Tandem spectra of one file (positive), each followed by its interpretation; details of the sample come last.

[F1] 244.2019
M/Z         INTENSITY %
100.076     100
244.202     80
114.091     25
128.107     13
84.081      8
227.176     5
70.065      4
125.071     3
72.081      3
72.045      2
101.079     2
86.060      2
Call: Ion C12H26N3O2+, likely [M+H]+ of C12H25N3O2; structure open. Confidence 0.98. It comes off at 0.4 min.
Annotated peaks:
  70.065 C4H8N+
  84.081 C5H10N+
  100.076 C5H10NO+
  114.091 C6H12NO+
  128.107 C7H14NO+
  227.176 C12H23N2O2+ loss of NH3
  244.202 C12H26N3O2+ (precursor)
Possible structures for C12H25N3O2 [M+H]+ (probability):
  CCC(=O)NCCCCNCCCNC(C)=O (in silico), p=0.17
  CCC(=O)NCCCNCCCCNC(C)=O (in silico), p=0.04
  other, p=0.79

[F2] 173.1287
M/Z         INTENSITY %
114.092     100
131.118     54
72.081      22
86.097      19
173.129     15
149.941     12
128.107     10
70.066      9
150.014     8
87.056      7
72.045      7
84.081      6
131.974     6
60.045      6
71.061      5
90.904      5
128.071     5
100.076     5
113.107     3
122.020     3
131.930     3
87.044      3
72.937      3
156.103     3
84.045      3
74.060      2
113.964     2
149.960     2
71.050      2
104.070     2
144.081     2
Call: Ion C8H17N2O2+, likely [M+H]+ of C8H16N2O2; structure open. Class: Carboxylic acids and derivatives. Confidence 0.94. It comes off at 0.5 min.
Annotated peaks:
  60.045 C2H6NO+
  70.066 C4H8N+
  71.061 C3H7N2+
  72.045 C3H6NO+
  72.081 C4H10N+
  84.081 C5H10N+ loss of C3H7NO2
  86.097 C5H12N+ loss of C3H5NO2
  87.056 C3H7N2O+ loss of C5H10O
  100.076 C5H10NO+ loss of C3H7NO
  114.092 C6H12NO+ loss of C2H5NO
  128.071 C6H10NO2+ loss of C2H7N
  128.107 C7H14NO+ loss of CH3NO
  131.118 C6H15N2O+ loss of C2H2O
  173.129 C8H17N2O2+ (precursor)
Possible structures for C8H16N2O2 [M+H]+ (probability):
  N-(4-acetamidobutyl)acetamide, CC(=O)NCCCCNC(C)=O, p=0.30
  N-(5-formamidopentyl)acetamide, CC(=O)NCCCCCNC=O (in silico), p=0.03
  other, p=0.67

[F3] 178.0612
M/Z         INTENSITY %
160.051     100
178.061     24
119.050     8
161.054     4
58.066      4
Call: Ion C8H8N3O2+, likely [M+H]+ of C8H7N3O2; structure open. Confidence 0.76. It comes off at 0.5 min.
Annotated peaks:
  160.051 C8H6N3O+ loss of H2O
  178.061 C8H8N3O2+ (precursor)

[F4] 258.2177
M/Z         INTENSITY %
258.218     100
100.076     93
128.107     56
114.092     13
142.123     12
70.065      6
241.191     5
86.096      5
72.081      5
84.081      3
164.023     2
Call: Ion C13H28N3O2+, likely [M+H]+ of C13H27N3O2; structure open. Confidence 0.87. It comes off at 0.5 min.
Annotated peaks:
  70.065 C4H8N+
  72.081 C4H10N+
  86.096 C5H12N+
  100.076 C5H10NO+
  114.092 C6H12NO+
  128.107 C7H14NO+
  142.123 C8H16NO+
  241.191 C13H25N2O2+ loss of NH3
  258.218 C13H28N3O2+ (precursor)
Possible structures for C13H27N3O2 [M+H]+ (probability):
  CCCC(=O)NCCCCNCCCNC(C)=O (in silico), p=0.12
  CCCC(=O)NCCCNCCCCNC(C)=O (in silico), p=0.07
  other, p=0.81

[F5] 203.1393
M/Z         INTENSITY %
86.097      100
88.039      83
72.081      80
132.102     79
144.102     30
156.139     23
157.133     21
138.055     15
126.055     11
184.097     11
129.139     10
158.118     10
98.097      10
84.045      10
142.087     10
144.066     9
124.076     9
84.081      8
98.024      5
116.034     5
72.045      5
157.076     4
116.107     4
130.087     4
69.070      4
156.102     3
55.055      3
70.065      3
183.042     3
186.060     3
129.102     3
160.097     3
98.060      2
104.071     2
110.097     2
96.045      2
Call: Ion C9H19N2O3+, likely [M+H]+ of C9H18N2O3; structure open. Confidence 0.90. It comes off at 0.5 min.
Annotated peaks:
  72.045 C3H6NO+
  72.081 C4H10N+
  84.045 C4H6NO+
  84.081 C5H10N+
  86.097 C5H12N+
  88.039 C3H6NO2+
  98.024 C4H4NO2+
  98.097 C6H12N+
  116.034 C4H6NO3+ loss of C5H13N
  124.076 C7H10NO+ loss of C2H9NO2
  126.055 C6H8NO2+ loss of C3H11NO
  129.139 C7H17N2+ loss of C2H2O3
  132.102 C6H14NO2+ loss of C3H5NO
  142.087 C7H12NO2+ loss of C2H7NO
  144.066 C6H10NO3+ loss of C3H9N
  144.102 C7H14NO2+ loss of C2H5NO
  157.133 C8H17N2O+ loss of CH2O2
  158.118 C8H16NO2+ loss of CH3NO
Possible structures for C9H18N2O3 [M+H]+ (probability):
  Ala-Leu, CC(C)CC(NC(=O)C(C)N)C(=O)O, p=0.07
  2-(3-aminopropanoylamino)-3-methylpentanoic acid, CCC(C)C(NC(=O)CCN)C(=O)O, p=0.05
  Ala-Ile, CCC(C)C(NC(=O)C(C)N)C(=O)O, p=0.04
  other, p=0.84

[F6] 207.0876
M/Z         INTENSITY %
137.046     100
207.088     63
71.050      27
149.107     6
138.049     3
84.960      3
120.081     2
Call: The ion is C9H11N4O2+. Class: Imidazopyrimidines. Confidence 1.00. It comes off at 0.5 min.
Annotated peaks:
  71.050 C4H7O+
  137.046 C5H5N4O+ loss of C4H6O
  207.088 C9H11N4O2+ (precursor)

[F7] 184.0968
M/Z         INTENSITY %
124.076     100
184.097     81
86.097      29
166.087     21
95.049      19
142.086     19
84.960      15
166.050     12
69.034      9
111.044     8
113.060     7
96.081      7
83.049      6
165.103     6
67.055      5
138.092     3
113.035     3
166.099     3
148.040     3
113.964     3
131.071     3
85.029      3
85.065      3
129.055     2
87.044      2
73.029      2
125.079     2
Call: The ion is C9H14NO3+. Confidence 1.00. It comes off at 0.5 min.
Annotated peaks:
  67.055 C5H7+
  69.034 C4H5O+
  83.049 C5H7O+
  86.097 C5H12N+ loss of C4H2O3
  95.049 C6H7O+ loss of C3H7NO2
  96.081 C6H10N+ loss of C3H4O3
  111.044 C6H7O2+ loss of C3H7NO
  113.060 C6H9O2+ loss of C3H5NO
  124.076 C7H10NO+ loss of C2H4O2
  142.086 C7H12NO2+ loss of C2H2O
  166.087 C9H12NO2+ loss of H2O
  184.097 C9H14NO3+ (precursor)

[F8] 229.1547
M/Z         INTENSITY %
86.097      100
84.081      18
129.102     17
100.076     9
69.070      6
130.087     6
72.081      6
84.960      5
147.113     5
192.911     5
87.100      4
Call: Ion C11H21N2O3+, likely [M+H]+ of C11H20N2O3; structure open. Class: Carboxylic acids and derivatives. Confidence 0.92. It comes off at 0.6 min.
Annotated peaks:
  69.070 C5H9+
  72.081 C4H10N+
  84.081 C5H10N+
  86.097 C5H12N+
  100.076 C5H10NO+
  129.102 C6H13N2O+
  130.087 C6H12NO2+ loss of C5H9NO
  147.113 C6H15N2O2+ loss of C5H6O

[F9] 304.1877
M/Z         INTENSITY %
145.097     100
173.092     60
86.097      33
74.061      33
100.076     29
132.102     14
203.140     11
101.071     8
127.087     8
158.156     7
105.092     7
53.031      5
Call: Ion C13H26N3O5+, likely [M+H]+ of C13H25N3O5; structure open. Class: Polypeptides. Confidence 0.97. It comes off at 1.0 min.
Annotated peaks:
  74.061 C3H8NO+
  86.097 C5H12N+
  100.076 C5H10NO+
  101.071 C4H9N2O+
  105.092 C5H13O2+
  127.087 C6H11N2O+
  132.102 C6H14NO2+
  145.097 C6H13N2O2+
  173.092 C7H13N2O3+
  203.140 C9H19N2O3+
Possible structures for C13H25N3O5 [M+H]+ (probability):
  Ala-Thr-Leu, CC(C)CC(NC(=O)C(NC(=O)C(C)N)C(C)O)C(=O)O, p=0.10
  Thr-Ala-Leu, CC(C)CC(NC(=O)C(C)NC(=O)C(N)C(C)O)C(=O)O, p=0.06
  Ala-Thr-Ile, CCC(C)C(NC(=O)C(NC(=O)C(C)N)C(C)O)C(=O)O, p=0.04
  other, p=0.80

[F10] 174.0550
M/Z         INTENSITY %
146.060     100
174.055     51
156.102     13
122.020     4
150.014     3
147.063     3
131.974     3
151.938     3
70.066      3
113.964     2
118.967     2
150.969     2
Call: Ion C10H8NO2+, likely [M+H]+ of C10H7NO2; structure open. Confidence 0.98. It comes off at 1.2 min.
Annotated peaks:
  146.060 C9H8NO+ loss of CO
  174.055 C10H8NO2+ (precursor)
Possible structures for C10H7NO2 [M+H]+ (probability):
  2-quinolinecarboxylic acid, O=C(O)c1ccc2ccccc2n1, p=0.48
  other, p=0.52

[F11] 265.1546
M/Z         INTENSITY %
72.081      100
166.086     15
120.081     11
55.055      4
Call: C14H20N2O3, seen as [M+H]+. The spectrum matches Valylphenylalanine, CC(C)C(N)C(=O)NC(Cc1ccccc1)C(=O)O (MSI level 2). Compound class: Carboxylic acids and derivatives. It comes off at 2.0 min.
Annotated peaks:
  55.055 C4H7+
  72.081 C4H10N+ valine immonium
  120.081 C8H10N+ phenylalanine immonium
  166.086 C9H12NO2+ (piece *NC(Cc1ccccc1)C(=O)O)

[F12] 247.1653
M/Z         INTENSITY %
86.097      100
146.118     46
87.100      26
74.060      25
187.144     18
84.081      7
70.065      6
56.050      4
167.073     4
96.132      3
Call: Level 3: related to the [M+H]+ ion of H-Leu-Ile-OH, CCC(C)C(NC(=O)C(N)CC(C)C)C(=O)O, with +O -CH2 (+1.9793 Da). Likely C11H22N2O4, observed as [M+H]+. The formula is firmer than the structure. It comes off at 2.2 min.
Annotated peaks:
  70.065 C4H8N+
  74.060 C3H8NO+
  84.081 C5H10N+
  86.097 C5H12N+
  146.118 C7H16NO2+
  187.144 C9H19N2O2+ loss of C2H4O2

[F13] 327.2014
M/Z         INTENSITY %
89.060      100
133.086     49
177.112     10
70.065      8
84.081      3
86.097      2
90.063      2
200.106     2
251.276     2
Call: C14H30O8, seen as [M+H]+; assigned to heptaethylene glycol, OCCOCCOCCOCCOCCOCCOCCO. Class: Organooxygen compounds. Confidence 0.99. It comes off at 2.2 min.
Annotated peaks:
  89.060 C4H9O2+ (piece *CCOCCO)
  133.086 C6H13O3+ (piece *CCOCCOCCO)
  177.112 C8H17O4+ (piece *CCOCCOCCOCCO)
Possible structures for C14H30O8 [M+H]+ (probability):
  heptaethylene glycol, OCCOCCOCCOCCOCCOCCOCCO, p=0.99
  other, p=0.01

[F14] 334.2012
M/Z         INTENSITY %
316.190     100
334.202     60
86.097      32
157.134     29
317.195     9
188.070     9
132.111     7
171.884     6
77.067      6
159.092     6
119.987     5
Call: Ion C19H28NO4+, likely [M+H]+ of C19H27NO4; structure open. Confidence 0.95. It comes off at 2.2 min.
Annotated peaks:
  86.097 C5H12N+
  188.070 C11H10NO2+
  316.190 C19H26NO3+ loss of H2O
  334.202 C19H28NO4+ (precursor)
Possible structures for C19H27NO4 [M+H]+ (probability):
  Drotebanol, COc1ccc2c(c1OC)C13CCN(C)C(C2)C1(O)CCC(O)C3, p=0.46
  CCC(=O)CC12CCN(C)C(Cc3ccc(OC)c(O)c31)C2(C)O, p=0.05
  CC1NC(=O)CCC2(C)C1CCC1(C)OC(C3=CCOC3=O)CC12, p=0.04
  other, p=0.45

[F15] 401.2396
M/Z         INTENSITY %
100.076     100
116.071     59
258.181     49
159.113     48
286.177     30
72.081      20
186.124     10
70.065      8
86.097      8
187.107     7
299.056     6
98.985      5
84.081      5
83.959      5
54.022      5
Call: Ion C18H33N4O6+, likely [M+H]+ of C18H32N4O6; structure open. Class: Carboxylic acids and derivatives. Confidence 0.98. It comes off at 2.3 min.
Annotated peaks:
  70.065 C4H8N+
  72.081 C4H10N+
  84.081 C5H10N+
  86.097 C5H12N+
  100.076 C5H10NO+
  116.071 C5H10NO2+
  159.113 C7H15N2O2+
  186.124 C8H16N3O2+
  258.181 C12H24N3O3+
  286.177 C13H24N3O4+

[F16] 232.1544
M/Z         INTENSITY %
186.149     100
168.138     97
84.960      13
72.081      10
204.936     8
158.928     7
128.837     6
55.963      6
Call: The ion is C11H22NO4+. Confidence 1.00. It comes off at 2.4 min.
Annotated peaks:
  72.081 C4H10N+
  168.138 C10H18NO+ loss of CH2O2 + H2O
  186.149 C10H20NO2+ loss of CH2O2

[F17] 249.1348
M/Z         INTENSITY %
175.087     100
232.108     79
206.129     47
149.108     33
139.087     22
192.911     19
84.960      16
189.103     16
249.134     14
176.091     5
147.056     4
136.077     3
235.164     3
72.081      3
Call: Ion formula probably C12H17N4O2+. Confidence 0.67. It comes off at 2.4 min.
Annotated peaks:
  139.087 C7H11N2O+
  149.108 C9H13N2+
  175.087 C10H11N2O+ loss of C2H6N2O
  189.103 C11H13N2O+ loss of CH4N2O
  206.129 C11H16N3O+ loss of HNCO
  232.108 C12H14N3O2+ loss of NH3
  249.134 C12H17N4O2+ (precursor)

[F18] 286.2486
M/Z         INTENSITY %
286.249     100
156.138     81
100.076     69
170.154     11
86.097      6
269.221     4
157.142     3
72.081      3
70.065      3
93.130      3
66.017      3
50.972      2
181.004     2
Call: Ion C15H32N3O2+, likely [M+H]+ of C15H31N3O2; structure open. Confidence 0.91. It comes off at 2.4 min.
Annotated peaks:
  86.097 C5H12N+
  100.076 C5H10NO+
  156.138 C9H18NO+
  170.154 C10H20NO+
  286.249 C15H32N3O2+ (precursor)
Possible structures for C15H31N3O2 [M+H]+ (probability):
  CCCCCC(=O)NCCCCNCCCNC(C)=O (in silico), p=0.09
  CC(=O)NCCCCNCCCNC(=O)C(C)C(C)C (in silico), p=0.04
  CCCCCC(=O)NCCCNCCCCNC(C)=O (in silico), p=0.04
  CC(=O)NCCCNCCCCNC(=O)C(C)C(C)C (in silico), p=0.03
  other, p=0.80

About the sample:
Source: Rattus norvegicus
Mass spectrometer: Q Exactive
Study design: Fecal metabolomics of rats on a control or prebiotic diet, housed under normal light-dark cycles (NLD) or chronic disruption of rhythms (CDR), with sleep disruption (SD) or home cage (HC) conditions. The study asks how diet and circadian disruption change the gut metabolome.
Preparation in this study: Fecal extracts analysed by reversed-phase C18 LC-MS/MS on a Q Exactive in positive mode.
Material: feces
Setting: chronic disruption of rhythms
Treatment: prebiotic diet
Data set: ONR Primary - Rat - fecal
Accession: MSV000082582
